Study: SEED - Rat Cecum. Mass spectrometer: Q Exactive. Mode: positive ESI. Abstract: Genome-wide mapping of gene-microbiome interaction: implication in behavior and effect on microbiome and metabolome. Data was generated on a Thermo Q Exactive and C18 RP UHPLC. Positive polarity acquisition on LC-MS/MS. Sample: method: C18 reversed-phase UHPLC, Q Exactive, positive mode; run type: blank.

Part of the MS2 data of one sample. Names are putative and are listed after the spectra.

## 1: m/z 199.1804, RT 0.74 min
74.097 (100.0) "C4H12N+ (C7H11NO lost)"
100.076 (36.6) "C5H10NO+ (C6H13N lost)"
199.181 (32.5) "precursor"
185.968 (5.8)
75.100 (5.0)
97.927 (4.3)
50.974 (3.8)
## 2: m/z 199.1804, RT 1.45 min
74.097 (100.0) "C4H12N+ (C7H11NO lost)"
199.181 (38.3) "precursor"
100.076 (30.2) "C5H10NO+ (C6H13N lost)"
72.045 (4.9) "C3H6NO+ (C8H17N lost)"
181.797 (4.9)
76.028 (4.0)
## 3: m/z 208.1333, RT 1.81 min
149.060 (100.0) "C9H9O2+ (C3H9N lost)"
208.133 (71.3) "precursor"
84.960 (46.4)
107.049 (9.9) "C7H7O+ (C5H11NO lost)"
143.997 (8.9)
60.081 (6.0) "C3H10N+ (C9H8O2 lost)"
125.986 (4.7)
58.066 (4.6) "C3H8N+ (C9H10O2 lost)"
164.833 (4.3)
71.043 (3.6)
51.015 (3.2)
## 4: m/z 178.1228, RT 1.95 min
178.122 (100.0) "precursor"
119.049 (51.3) "C8H7O+ (C3H9N lost)"
58.066 (18.8) "C3H8N+ (C8H8O lost)"
91.054 (15.8) "C7H7+ (C4H9NO lost)"
88.022 (4.9)
155.975 (4.8)
161.095 (3.4)
65.904 (2.6)
## 5: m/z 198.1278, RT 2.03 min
91.054 (100.0) "C7H7+ (C7H9N lost)"
74.097 (30.9)
100.076 (11.7)
181.101 (10.6) "C14H13+ (NH3 lost)"
198.128 (5.3) "precursor"
115.964 (2.9)
134.013 (2.7)
92.058 (2.6)
139.871 (2.5)
101.128 (2.1)
## 6: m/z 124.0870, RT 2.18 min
124.087 (100.0) "precursor"
83.060 (5.5) "C4H7N2+ (C2H3N lost)"
107.060 (4.5) "C6H7N2+ (NH3 lost)"
81.070 (2.5)
84.045 (2.5)
84.056 (1.6) "C3H6N3+ (C3H4 lost)"
95.085 (1.3)
67.055 (0.6) "C5H7+ (CH3N3 lost)"
## 7: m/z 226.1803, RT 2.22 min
226.181 (100.0) "precursor"
180.175 (84.5) "C12H22N+ (CH2O2 lost)"
100.076 (81.8) "C5H10NO+ (C8H14O lost)"
86.060 (35.9) "C4H8NO+ (C9H16O lost)"
163.148 (28.2) "C12H19+ (CH5NO2 lost)"
57.070 (24.9) "C4H9+ (C9H15NO2 lost)"
107.086 (24.3) "C8H11+ (C5H13NO2 lost)"
95.086 (15.6) "C7H11+ (C6H13NO2 lost)"
81.070 (13.5) "C6H9+ (C7H15NO2 lost)"
83.086 (13.3) "C6H11+ (C7H13NO2 lost)"
97.101 (9.4) "C7H13+ (C6H11NO2 lost)"
181.159 (8.9) "C12H21O+ (CH3NO lost)"
121.102 (8.5) "C9H13+ (C4H11NO2 lost)"
69.070 (6.9) "C5H9+ (C8H15NO2 lost)"
67.055 (6.8) "C5H7+ (C8H17NO2 lost)"
138.129 (6.6) "C9H16N+ (C4H8O2 lost)"
70.065 (6.3) "C4H8N+ (C9H16O2 lost)"
89.024 (5.7)
## 8: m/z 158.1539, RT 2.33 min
158.154 (100.0) "precursor"
102.091 (40.8) "C5H12NO+ (C4H8 lost)"
57.070 (10.1) "C4H9+ (C5H11NO lost)"
117.960 (4.0)
103.095 (1.8)
76.933 (1.4)
116.107 (1.2)
135.970 (1.1)
## 9: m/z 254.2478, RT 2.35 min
254.248 (100.0) "precursor"
100.076 (26.7) "C5H10NO+ (C11H22 lost)"
86.060 (7.9) "C4H8NO+ (C12H24 lost)"
57.070 (1.6) "C4H9+ (C12H23NO lost)"
58.066 (1.5) "C3H8N+ (C13H24O lost)"
195.137 (1.4)
109.101 (1.0)
## 10: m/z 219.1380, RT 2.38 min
219.138 (100.0) "precursor"
163.075 (17.0) "C10H11O2+ (C4H8 lost)"
205.122 (13.5) "C13H17O2+ (CH2 lost)"
154.975 (7.2)
107.086 (6.1) "C8H11+ (C6H8O2 lost)"
57.070 (3.7) "C4H9+ (C10H10O2 lost)"
135.080 (3.6) "C9H11O+ (C5H8O lost)"
81.070 (2.8) "C6H9+ (C8H10O2 lost)"
131.086 (2.4) "C10H11+ (C4H8O2 lost)"
173.132 (2.2) "C13H17+ (CH2O2 lost)"
135.117 (2.2) "C10H15+ (C4H4O2 lost)"
177.091 (2.0) "C11H13O2+ (C3H6 lost)"
## 11: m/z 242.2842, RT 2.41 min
242.284 (100.0) "precursor"
71.086 (20.6) "C5H11+ (C11H25N lost)"
57.070 (20.1) "C4H9+ (C12H27N lost)"
226.080 (14.4)
130.159 (5.2) "C8H20N+ (C8H16 lost)"
198.054 (3.9)
91.105 (3.9)
55.082 (2.9)
51.025 (2.9)
## 12: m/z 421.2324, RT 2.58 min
421.232 (100.0) "precursor"
321.143 (31.0) "C12H27NaO6P+ (C6H12O lost)"
146.981 (30.1) "C2H5NaO4P+"
221.055 (15.3) "C6H15NaO5P+"
203.045 (7.1) "C6H13NaO4P+"
245.975 (7.0)
106.104 (6.4)
69.999 (5.9)
76.022 (5.1)
## 13: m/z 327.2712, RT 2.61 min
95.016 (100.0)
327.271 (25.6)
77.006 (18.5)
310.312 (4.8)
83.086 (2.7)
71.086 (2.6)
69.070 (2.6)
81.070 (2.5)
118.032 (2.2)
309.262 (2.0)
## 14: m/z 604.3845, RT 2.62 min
177.128 (100.0) "C12H17O+"
207.102 (54.7) "C12H15O3+"
263.164 (53.1) "C16H23O3+"
87.044 (35.5) "C4H7O2+"
121.065 (16.8) "C8H9O+"
163.075 (7.3) "C10H11O2+"
178.130 (5.3)
315.332 (4.0)
264.167 (3.9)
483.261 (3.6)
573.671 (3.5)
164.870 (3.4)
219.139 (3.3)
210.881 (3.1)
120.852 (3.1)
196.044 (3.1)
137.961 (3.0)
200.192 (2.9)
## 15: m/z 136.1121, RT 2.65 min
136.112 (100.0) "precursor"
121.089 (6.3) "C8H11N+•"
109.076 (3.9)
70.942 (3.7)
95.085 (2.7) "C7H11+ (C2H3N lost)"
95.060 (2.4)
111.968 (1.9)
81.070 (1.0) "C6H9+ (C3H5N lost)"
94.065 (1.0) "C6H8N+ (C3H6 lost)"
93.070 (0.9) "C7H9+ (C2H5N lost)"
107.085 (0.9) "C8H11+ (CH3N lost)"
88.952 (0.7)
54.947 (0.6)
94.900 (0.6)
## 16: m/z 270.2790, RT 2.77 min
270.279 (100.0) "precursor"
158.154 (41.4) "C9H20NO+ (C8H16 lost)"
71.086 (33.6) "C5H11+ (C12H25NO lost)"
57.070 (23.6) "C4H9+"
245.778 (1.8)
153.021 (1.6)
184.014 (1.5)
81.887 (1.4)
67.070 (1.3)
## 17: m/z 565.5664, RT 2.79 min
310.309 (100.0) "C20H40NO+"
282.279 (99.8) "C18H36NO+"
309.326 (38.6) "C20H41N2+"
299.305 (29.9) "C18H39N2O+"
281.294 (27.8) "C18H37N2+"
327.337 (23.7) "C20H43N2O+"
283.282 (11.7)
311.313 (11.0)
565.567 (7.9) "precursor"
## 18: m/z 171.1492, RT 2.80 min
171.149 (100.0) "precursor"
89.071 (97.1) "C3H9N2O+ (C6H10 lost)"
72.045 (62.5) "C3H6NO+ (C6H13N lost)"
72.937 (23.9)
83.086 (15.7) "C6H11+ (C3H8N2O lost)"
147.969 (12.7)
90.948 (10.4)
116.972 (4.8)
99.948 (4.7)
55.055 (3.8)
88.932 (3.7)
148.978 (3.3)
106.943 (2.9)
117.958 (2.6)
## 19: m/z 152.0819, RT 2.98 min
152.082 (100.0) "precursor"
68.050 (27.5) "C4H6N+ (C3H4N2O lost)"
135.055 (13.9) "C7H7N2O+ (NH3 lost)"
111.055 (12.5) "C5H7N2O+ (C2H3N lost)"
70.958 (9.3)
83.061 (8.2) "C4H7N2+ (C3H3NO lost)"
110.071 (8.1) "C5H8N3+ (C2H2O lost)"
70.029 (7.6) "C3H4NO+ (C4H6N2 lost)"
88.004 (7.4)
88.968 (6.7)
111.968 (6.6)
125.059 (6.2) "C5H7N3O+•"
109.076 (6.0) "C6H9N2+ (HNCO lost)"
148.951 (5.9)
147.173 (5.6)
148.939 (5.4)
## 20: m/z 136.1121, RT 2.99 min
136.112 (100.0) "precursor"
121.089 (3.4) "C8H11N+•"
54.034 (3.1) "C3H4N+ (C6H10 lost)"
111.968 (2.6)
70.942 (2.6)
93.070 (2.4) "C7H9+ (C2H5N lost)"
84.105 (2.1)
95.085 (2.0) "C7H11+ (C2H3N lost)"
## 21: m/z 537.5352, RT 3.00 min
282.278 (100.0) "C18H36NO+"
281.295 (35.6) "C18H37N2+"
299.305 (21.4) "C18H39N2O+"
283.281 (12.7)
## 22: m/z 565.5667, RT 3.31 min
282.278 (100.0) "C18H36NO+"
310.309 (97.9) "C20H40NO+"
281.295 (28.2) "C18H37N2+"
309.326 (26.8) "C20H41N2+"
299.305 (19.6) "C18H39N2O+"
327.337 (16.9) "C20H43N2O+"
311.313 (12.0)
283.282 (10.4)
565.567 (5.5) "precursor"
328.339 (2.2)
300.308 (2.1)

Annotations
1 (199.1804): Ion C11H23N2O+, likely [M+H]+ of C11H22N2O; structure open.
Chance of each structure for C11H22N2O [M+H]+: 3-cyclohexyl-1,1-diethylurea, CCN(CC)C(=O)NC1CCCCC1 (0.20) | something else (0.80)
2 (199.1804): Ion C11H23N2O+, likely [M+H]+ of C11H22N2O; structure open. Estimated probability 0.95.
Chance of each structure for C11H22N2O [M+H]+: 3-cyclohexyl-1,1-diethylurea, CCN(CC)C(=O)NC1CCCCC1 (0.20) | something else (0.80)
3 (208.1333): The ion is C12H18NO2+. Estimated probability 1.00.
4 (178.1228): The ion is C11H16NO+. Estimated probability 1.00.
Chance of each structure for C11H16NO [M]+: (3-formylphenyl)methyl-trimethylazanium, C[N+](C)(C)Cc1cccc(C=O)c1 (0.18) | (2-formylphenyl)methyl-trimethylazanium, C[N+](C)(C)Cc1ccccc1C=O (0.18) | trimethyl(phenacyl)azanium, C[N+](C)(C)CC(=O)c1ccccc1 (0.16) | (4-formylphenyl)methyl-trimethylazanium, C[N+](C)(C)Cc1ccc(C=O)cc1 (0.04) | something else (0.44)
5 (198.1278): The ion is C14H16N+. Likely class: Benzene and substituted derivatives.
6 (124.0870): The ion is C6H10N3+.
7 (226.1803): Ion C13H24NO2+, likely [M+H]+ of C13H23NO2; structure open.
8 (158.1539): Ion C9H20NO+, likely [M+H]+ of C9H19NO; structure open. Estimated probability 0.98.
9 (254.2478): The ion is C16H32NO+.
10 (219.1380): The ion is C14H19O2+. Estimated probability 0.99.
11 (242.2842): The ion is C16H36N+. Estimated probability 1.00.
12 (421.2324): Ion C18H39NaO7P+, likely [M+Na]+ of C18H39O7P; structure open.
13 (327.2712): No confident match or formula.
14 (604.3845): Cc1cc(CCC(=O)OCCOCCOCCOC(=O)CCc2cc(C)c(O)c(C(C)(C)C)c2)cc(C(C)(C)C)c1O or a close isomer (C34H50O8, [M+NH4]+). Likely class: Benzene and substituted derivatives.
Chance of each structure for C34H50O8 [M+NH4]+: Cc1cc(CCC(=O)OCCOCCOCCOC(=O)CCc2cc(C)c(O)c(C(C)(C)C)c2)cc(C(C)(C)C)c1O (0.42) | something else (0.58)
15 (136.1121): The ion is C9H14N+.
16 (270.2790): Ion C17H36NO+, likely [M+H]+ of C17H35NO; structure open. Estimated probability 0.97.
Chance of each structure for C17H35NO [M+H]+: N,N-bis(2-ethylhexyl)formamide, CCCCC(CC)CN(C=O)CC(CC)CCCC (0.15) | N,N-dioctylformamide, CCCCCCCCN(C=O)CCCCCCCC (0.06) | N-octylnonanamide, CCCCCCCCNC(=O)CCCCCCCC (0.04) | something else (0.75)
17 (565.5664): Ion C36H73N2O2+, likely [M+H]+ of C36H72N2O2; structure open. Estimated probability 0.99.
Chance of each structure for C36H72N2O2 [M+H]+: N-[2-(hexadecanoylamino)ethyl]octadecanamide, CCCCCCCCCCCCCCCCCC(=O)NCCNC(=O)CCCCCCCCCCCCCCC (0.56) | something else (0.44)
18 (171.1492): Ion C9H19N2O+, likely [M+H]+ of C9H18N2O; structure open. Estimated probability 0.98.
Chance of each structure for C9H18N2O [M+H]+: 3-Cyclohexyl-1,1-dimethylurea, CN(C)C(=O)NC1CCCCC1 (0.46) | something else (0.54)
19 (152.0819): The ion is C7H10N3O+. Estimated probability 0.98.
20 (136.1121): The ion is C9H14N+. Estimated probability 1.00.
21 (537.5352): Ion C34H69N2O2+, likely [M+H]+ of C34H68N2O2; structure open. Likely class: Fatty Acyls. Estimated probability 1.00.
Chance of each structure for C34H68N2O2 [M+H]+: N-[2-(hexadecanoylamino)ethyl]hexadecanamide, CCCCCCCCCCCCCCCC(=O)NCCNC(=O)CCCCCCCCCCCCCCC (0.58) | something else (0.42)
22 (565.5667): Ion C36H73N2O2+, likely [M+H]+ of C36H72N2O2; structure open. Estimated probability 0.99.
Chance of each structure for C36H72N2O2 [M+H]+: N-[2-(hexadecanoylamino)ethyl]octadecanamide, CCCCCCCCCCCCCCCCCC(=O)NCCNC(=O)CCCCCCCCCCCCCCC (0.56) | something else (0.44)
